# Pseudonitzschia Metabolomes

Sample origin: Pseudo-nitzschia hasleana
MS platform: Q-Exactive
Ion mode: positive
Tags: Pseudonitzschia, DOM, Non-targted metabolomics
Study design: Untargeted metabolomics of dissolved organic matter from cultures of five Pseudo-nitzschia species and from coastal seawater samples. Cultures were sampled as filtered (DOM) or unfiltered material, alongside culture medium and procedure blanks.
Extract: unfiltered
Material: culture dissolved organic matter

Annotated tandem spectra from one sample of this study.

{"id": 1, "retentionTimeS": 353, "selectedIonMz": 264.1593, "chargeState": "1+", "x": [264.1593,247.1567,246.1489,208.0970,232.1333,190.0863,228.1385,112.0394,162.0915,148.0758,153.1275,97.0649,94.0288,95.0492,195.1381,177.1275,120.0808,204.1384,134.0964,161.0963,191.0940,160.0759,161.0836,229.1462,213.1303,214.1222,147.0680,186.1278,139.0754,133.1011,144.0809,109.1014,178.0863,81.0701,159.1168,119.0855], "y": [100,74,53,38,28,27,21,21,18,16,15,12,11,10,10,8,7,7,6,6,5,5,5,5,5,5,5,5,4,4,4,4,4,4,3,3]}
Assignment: Ion formula C15H22NO3+; adduct and structure open. Confidence 1.00.
Peak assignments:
- 264.1593: C15H22NO3+ (precursor)
- 247.1567: C15H21NO2+•
- 246.1489: C15H20NO2+ (H2O lost)
- 232.1333: C14H18NO2+ (CH4O lost)
- 228.1385: C15H18NO+ (2 H2O lost)
- 214.1222: C14H16NO+ (CH6O2 lost)
- 208.0970: C11H14NO3+ (C4H8 lost)
- 204.1384: C13H18NO+ (C2H4O2 lost)
- 195.1381: C12H19O2+ (C3H3NO lost)
- 190.0863: C11H12NO2+ (C4H10O lost)
- 186.1278: C13H16N+ (C2H6O3 lost)
- 178.0863: C10H12NO2+ (C5H10O lost)
- 177.1275: C12H17O+ (C3H5NO2 lost)
- 162.0915: C10H12NO+ (C5H10O2 lost)
- 161.0963: C11H13O+ (C4H9NO2 lost)
- 160.0759: C10H10NO+ (C5H12O2 lost)
- 159.1168: C12H15+ (C3H7NO3 lost)
- 153.1275: C10H17O+ (C5H5NO2 lost)
- 148.0758: C9H10NO+ (C6H12O2 lost)
- 144.0809: C10H10N+ (C5H12O3 lost)
- 139.0754: C8H11O2+ (C7H11NO lost)
- 134.0964: C9H12N+ (C6H10O3 lost)
- 133.1011: C10H13+ (C5H9NO3 lost)
- 120.0808: C8H10N+ (C7H12O3 lost)
- 119.0855: C9H11+ (C6H11NO3 lost)
- 112.0394: C5H6NO2+ (C10H16O lost)
- 109.1014: C8H13+ (C7H9NO3 lost)
- 97.0649: C6H9O+ (C9H13NO2 lost)
- 95.0492: C6H7O+ (C9H15NO2 lost)
- 94.0288: C5H4NO+ (C10H18O2 lost)
- 81.0701: C6H9+ (C9H13NO3 lost)

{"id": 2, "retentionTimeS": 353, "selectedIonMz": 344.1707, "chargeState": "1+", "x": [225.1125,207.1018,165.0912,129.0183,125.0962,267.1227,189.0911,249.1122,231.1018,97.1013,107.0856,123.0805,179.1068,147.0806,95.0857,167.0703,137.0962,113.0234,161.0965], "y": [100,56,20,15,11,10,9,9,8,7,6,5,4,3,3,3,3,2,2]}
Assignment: Likely formula C16H22O7 ([M+NH4]+, ion C16H26NO7+). Confidence 0.99.
Peak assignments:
- 267.1227: C14H19O5+ (C2H7NO2 lost)
- 249.1122: C14H17O4+ (C2H9NO3 lost)
- 231.1018: C14H15O3+ (C2H11NO4 lost)
- 225.1125: C12H17O4+ (C4H9NO3 lost)
- 207.1018: C12H15O3+ (C4H11NO4 lost)
- 189.0911: C12H13O2+ (C4H13NO5 lost)
- 165.0912: C10H13O2+ (C6H13NO5 lost)
- 129.0183: C5H5O4+
- 125.0962: C8H13O+
- 123.0805: C8H11O+
- 107.0856: C8H11+
- 97.1013: C7H13+

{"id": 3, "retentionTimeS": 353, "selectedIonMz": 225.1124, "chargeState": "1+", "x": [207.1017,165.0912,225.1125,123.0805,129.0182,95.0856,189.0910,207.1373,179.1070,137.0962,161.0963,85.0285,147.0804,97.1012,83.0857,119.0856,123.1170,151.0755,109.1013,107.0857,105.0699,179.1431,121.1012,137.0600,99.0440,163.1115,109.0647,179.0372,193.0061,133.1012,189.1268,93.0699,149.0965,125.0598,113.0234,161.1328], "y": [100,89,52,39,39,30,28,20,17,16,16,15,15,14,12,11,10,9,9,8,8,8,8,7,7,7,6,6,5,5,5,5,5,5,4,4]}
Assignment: Ion formula C12H17O4+; adduct and structure open. Confidence 1.00.
Peak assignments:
- 225.1125: C12H17O4+ (precursor)
- 207.1017: C12H15O3+ (H2O lost)
- 189.0910: C12H13O2+ (2 H2O lost)
- 179.1070: C11H15O2+ (CH2O2 lost)
- 165.0912: C10H13O2+ (C2H4O2 lost)
- 163.1115: C11H15O+ (CH2O3 lost)
- 161.0963: C11H13O+ (CH2O2 + H2O lost)
- 151.0755: C9H11O2+ (C3H6O2 lost)
- 149.0965: C10H13O+ (C2H4O3 lost)
- 147.0804: C10H11O+ (C2H6O3 lost)
- 137.0962: C9H13O+ (C3H4O3 lost)
- 137.0600: C8H9O2+ (C4H8O2 lost)
- 133.1012: C10H13+ (C2H4O4 lost)
- 129.0182: C5H5O4+ (C7H12 lost)
- 125.0598: C7H9O2+ (C5H8O2 lost)
- 123.1170: C9H15+ (C3H2O4 lost)
- 123.0805: C8H11O+ (C4H6O3 lost)
- 121.1012: C9H13+ (C3H4O4 lost)
- 119.0856: C9H11+ (C3H6O4 lost)
- 113.0234: C5H5O3+ (C7H12O lost)
- 109.1013: C8H13+ (C4H4O4 lost)
- 109.0647: C7H9O+ (C5H8O3 lost)
- 107.0857: C8H11+ (C4H6O4 lost)
- 105.0699: C8H9+ (C4H8O4 lost)
- 99.0440: C5H7O2+ (C7H10O2 lost)
- 97.1012: C7H13+ (C5H4O4 lost)
- 95.0856: C7H11+ (C5H6O4 lost)
- 93.0699: C7H9+ (C5H8O4 lost)
- 85.0285: C4H5O2+ (C8H12O2 lost)
- 83.0857: C6H11+ (C6H6O4 lost)

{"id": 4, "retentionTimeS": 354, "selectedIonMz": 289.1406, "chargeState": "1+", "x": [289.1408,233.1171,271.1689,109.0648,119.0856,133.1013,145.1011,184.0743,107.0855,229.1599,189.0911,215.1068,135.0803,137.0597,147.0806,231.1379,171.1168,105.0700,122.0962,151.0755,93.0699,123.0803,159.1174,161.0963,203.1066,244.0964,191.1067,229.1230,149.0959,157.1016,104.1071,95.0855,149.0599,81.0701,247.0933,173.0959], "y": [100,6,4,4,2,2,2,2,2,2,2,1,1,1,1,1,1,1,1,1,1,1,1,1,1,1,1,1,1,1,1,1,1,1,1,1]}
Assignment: Ion formula C15H22NaO4+; adduct and structure open. Another ion of the same compound would help confirm this. Confidence 0.91.
Peak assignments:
- 289.1408: C15H22NaO4+ (precursor)
- 233.1171: C14H17O3+ (CH5NaO lost)
- 231.1379: C15H19O2+ (H3NaO2 lost)
- 229.1230: C15H17O2+ (H5NaO2 lost)
- 215.1068: C14H15O2+ (CH7NaO2 lost)
- 203.1066: C13H15O2+ (C2H7NaO2 lost)
- 191.1067: C12H15O2+ (C3H7NaO2 lost)
- 189.0911: C12H13O2+ (C3H9NaO2 lost)
- 173.0959: C12H13O+ (C3H9NaO3 lost)
- 171.1168: C13H15+ (C2H7NaO4 lost)
- 161.0963: C11H13O+ (C4H9NaO3 lost)
- 159.1174: C12H15+ (C3H7NaO4 lost)
- 157.1016: C12H13+ (C3H9NaO4 lost)
- 151.0755: C9H11O2+ (C6H11NaO2 lost)
- 149.0959: C10H13O+ (C5H9NaO3 lost)
- 149.0599: C9H9O2+ (C6H13NaO2 lost)
- 147.0806: C10H11O+ (C5H11NaO3 lost)
- 145.1011: C11H13+ (C4H9NaO4 lost)
- 137.0597: C8H9O2+ (C7H13NaO2 lost)
- 135.0803: C9H11O+ (C6H11NaO3 lost)
- 133.1013: C10H13+ (C5H9NaO4 lost)
- 123.0803: C8H11O+ (C7H11NaO3 lost)
- 119.0856: C9H11+ (C6H11NaO4 lost)
- 109.0648: C7H9O+ (C8H13NaO3 lost)
- 107.0855: C8H11+ (C7H11NaO4 lost)
- 105.0700: C8H9+ (C7H13NaO4 lost)
- 95.0855: C7H11+ (C8H11NaO4 lost)
- 93.0699: C7H9+ (C8H13NaO4 lost)
- 81.0701: C6H9+

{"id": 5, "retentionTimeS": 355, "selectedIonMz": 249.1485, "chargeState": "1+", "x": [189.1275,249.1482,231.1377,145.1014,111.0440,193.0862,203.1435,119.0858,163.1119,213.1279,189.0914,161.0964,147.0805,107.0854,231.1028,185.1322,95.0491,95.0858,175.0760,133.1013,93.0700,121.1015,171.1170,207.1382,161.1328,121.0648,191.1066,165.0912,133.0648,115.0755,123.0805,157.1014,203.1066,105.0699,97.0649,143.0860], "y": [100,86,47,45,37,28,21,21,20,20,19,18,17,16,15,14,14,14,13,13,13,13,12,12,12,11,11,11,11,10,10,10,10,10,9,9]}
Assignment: Ion formula C15H21O3+; adduct and structure open. Confidence 1.00.
Peak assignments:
- 249.1482: C15H21O3+ (precursor)
- 231.1377: C15H19O2+ (H2O lost)
- 213.1279: C15H17O+ (2 H2O lost)
- 207.1382: C13H19O2+ (C2H2O lost)
- 203.1435: C14H19O+ (CH2O2 lost)
- 203.1066: C13H15O2+ (C2H6O lost)
- 193.0862: C11H13O3+ (C4H8 lost)
- 191.1066: C12H15O2+ (C3H6O lost)
- 189.1275: C13H17O+ (C2H4O2 lost)
- 189.0914: C12H13O2+ (C3H8O lost)
- 185.1322: C14H17+ (CH2O2 + H2O lost)
- 175.0760: C11H11O2+ (C4H10O lost)
- 171.1170: C13H15+ (C2H6O3 lost)
- 165.0912: C10H13O2+ (C5H8O lost)
- 163.1119: C11H15O+ (C4H6O2 lost)
- 161.1328: C12H17+ (C3H4O3 lost)
- 161.0964: C11H13O+ (C4H8O2 lost)
- 157.1014: C12H13+ (C3H8O3 lost)
- 147.0805: C10H11O+ (C5H10O2 lost)
- 145.1014: C11H13+ (C4H8O3 lost)
- 143.0860: C11H11+ (C4H10O3 lost)
- 133.1013: C10H13+ (C5H8O3 lost)
- 133.0648: C9H9O+ (C6H12O2 lost)
- 123.0805: C8H11O+ (C7H10O2 lost)
- 121.1015: C9H13+ (C6H8O3 lost)
- 121.0648: C8H9O+ (C7H12O2 lost)
- 119.0858: C9H11+ (C6H10O3 lost)
- 115.0755: C6H11O2+ (C9H10O lost)
- 111.0440: C6H7O2+ (C9H14O lost)
- 107.0854: C8H11+ (C7H10O3 lost)
- 105.0699: C8H9+ (C7H12O3 lost)
- 97.0649: C6H9O+ (C9H12O2 lost)
- 95.0858: C7H11+ (C8H10O3 lost)
- 95.0491: C6H7O+ (C9H14O2 lost)
- 93.0700: C7H9+ (C8H12O3 lost)

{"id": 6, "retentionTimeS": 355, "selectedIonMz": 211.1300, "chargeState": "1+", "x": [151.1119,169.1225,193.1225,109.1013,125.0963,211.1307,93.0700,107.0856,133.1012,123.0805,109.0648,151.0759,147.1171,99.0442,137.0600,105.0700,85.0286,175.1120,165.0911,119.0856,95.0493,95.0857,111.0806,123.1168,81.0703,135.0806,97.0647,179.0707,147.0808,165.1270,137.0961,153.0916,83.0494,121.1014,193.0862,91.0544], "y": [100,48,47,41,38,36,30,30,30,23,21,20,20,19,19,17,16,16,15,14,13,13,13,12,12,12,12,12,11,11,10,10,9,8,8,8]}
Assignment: Ion formula C12H19O3+; adduct and structure open. Confidence 0.92.
Peak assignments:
- 211.1307: C12H19O3+ (precursor)
- 193.1225: C12H17O2+ (H2O lost)
- 175.1120: C12H15O+ (2 H2O lost)
- 169.1225: C10H17O2+ (C2H2O lost)
- 165.1270: C11H17O+ (CH2O2 lost)
- 165.0911: C10H13O2+ (C2H6O lost)
- 153.0916: C9H13O2+ (C3H6O lost)
- 151.1119: C10H15O+ (C2H4O2 lost)
- 151.0759: C9H11O2+ (C3H8O lost)
- 147.1171: C11H15+ (CH2O2 + H2O lost)
- 147.0808: C10H11O+ (C2H8O2 lost)
- 137.0961: C9H13O+ (C3H6O2 lost)
- 137.0600: C8H9O2+ (C4H10O lost)
- 135.0806: C9H11O+ (C3H8O2 lost)
- 133.1012: C10H13+ (C2H6O3 lost)
- 125.0963: C8H13O+ (C4H6O2 lost)
- 123.1168: C9H15+ (C3H4O3 lost)
- 123.0805: C8H11O+ (C4H8O2 lost)
- 121.1014: C9H13+ (C3H6O3 lost)
- 119.0856: C9H11+ (C3H8O3 lost)
- 111.0806: C7H11O+ (C5H8O2 lost)
- 109.1013: C8H13+ (C4H6O3 lost)
- 109.0648: C7H9O+ (C5H10O2 lost)
- 107.0856: C8H11+ (C4H8O3 lost)
- 105.0700: C8H9+ (C4H10O3 lost)
- 99.0442: C5H7O2+ (C7H12O lost)
- 97.0647: C6H9O+ (C6H10O2 lost)
- 95.0857: C7H11+ (C5H8O3 lost)
- 95.0493: C6H7O+ (C6H12O2 lost)
- 93.0700: C7H9+ (C5H10O3 lost)
- 91.0544: C7H7+ (C5H12O3 lost)
- 85.0286: C4H5O2+ (C8H14O lost)
- 83.0494: C5H7O+ (C7H12O2 lost)
- 81.0703: C6H9+ (C6H10O3 lost)

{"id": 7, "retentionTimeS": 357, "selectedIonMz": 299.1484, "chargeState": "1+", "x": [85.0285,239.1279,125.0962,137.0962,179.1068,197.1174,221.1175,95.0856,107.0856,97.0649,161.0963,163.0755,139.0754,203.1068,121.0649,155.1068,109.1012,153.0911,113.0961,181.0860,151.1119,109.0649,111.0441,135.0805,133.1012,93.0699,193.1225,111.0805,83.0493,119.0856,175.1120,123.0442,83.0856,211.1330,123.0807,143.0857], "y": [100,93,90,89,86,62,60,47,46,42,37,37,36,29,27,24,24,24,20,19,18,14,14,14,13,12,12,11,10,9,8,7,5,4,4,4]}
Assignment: Likely formula C15H22O6 ([M+H]+, ion C15H23O6+). Confidence 0.92.
Peak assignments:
- 239.1279: C13H19O4+ (C2H4O2 lost)
- 221.1175: C13H17O3+ (C2H6O3 lost)
- 211.1330: C12H19O3+ (C3H4O3 lost)
- 203.1068: C13H15O2+ (C2H8O4 lost)
- 197.1174: C11H17O3+ (C4H6O3 lost)
- 193.1225: C12H17O2+ (C3H6O4 lost)
- 181.0860: C10H13O3+ (C5H10O3 lost)
- 179.1068: C11H15O2+ (C4H8O4 lost)
- 175.1120: C12H15O+ (C3H8O5 lost)
- 163.0755: C10H11O2+ (C5H12O4 lost)
- 161.0963: C11H13O+ (C4H10O5 lost)
- 155.1068: C9H15O2+ (C6H8O4 lost)
- 153.0911: C9H13O2+ (C6H10O4 lost)
- 151.1119: C10H15O+ (C5H8O5 lost)
- 139.0754: C8H11O2+ (C7H12O4 lost)
- 137.0962: C9H13O+ (C6H10O5 lost)
- 135.0805: C9H11O+ (C6H12O5 lost)
- 133.1012: C10H13+ (C5H10O6 lost)
- 125.0962: C8H13O+ (C7H10O5 lost)
- 123.0807: C8H11O+ (C7H12O5 lost)
- 123.0442: C7H7O2+ (C8H16O4 lost)
- 121.0649: C8H9O+ (C7H14O5 lost)
- 119.0856: C9H11+ (C6H12O6 lost)
- 113.0961: C7H13O+ (C8H10O5 lost)
- 111.0805: C7H11O+ (C8H12O5 lost)
- 111.0441: C6H7O2+ (C9H16O4 lost)
- 109.1012: C8H13+ (C7H10O6 lost)
- 109.0649: C7H9O+ (C8H14O5 lost)
- 107.0856: C8H11+ (C7H12O6 lost)
- 97.0649: C6H9O+
- 95.0856: C7H11+
- 93.0699: C7H9+
- 85.0285: C4H5O2+
- 83.0856: C6H11+
- 83.0493: C5H7O+

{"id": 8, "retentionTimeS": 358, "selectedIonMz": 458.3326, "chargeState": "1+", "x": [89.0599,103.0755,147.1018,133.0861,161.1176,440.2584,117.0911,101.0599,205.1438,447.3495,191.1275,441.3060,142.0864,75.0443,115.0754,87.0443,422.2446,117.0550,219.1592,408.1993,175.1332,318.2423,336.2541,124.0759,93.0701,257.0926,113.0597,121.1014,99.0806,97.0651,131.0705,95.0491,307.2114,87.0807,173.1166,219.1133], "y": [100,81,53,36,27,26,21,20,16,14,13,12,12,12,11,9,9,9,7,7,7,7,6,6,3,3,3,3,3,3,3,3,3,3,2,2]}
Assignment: Likely formula C21H44O9 ([M+NH4]+, ion C21H48NO9+). Confidence 0.91.
Peak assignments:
- 441.3060: C21H45O9+ (NH3 lost)
- 219.1592: C11H23O4+
- 205.1438: C10H21O4+
- 191.1275: C9H19O4+
- 175.1332: C9H19O3+
- 161.1176: C8H17O3+
- 147.1018: C7H15O3+
- 133.0861: C6H13O3+
- 117.0911: C6H13O2+
- 117.0550: C5H9O3+
- 115.0754: C6H11O2+
- 103.0755: C5H11O2+
- 101.0599: C5H9O2+
- 89.0599: C4H9O2+
- 87.0443: C4H7O2+
- 75.0443: C3H7O2+
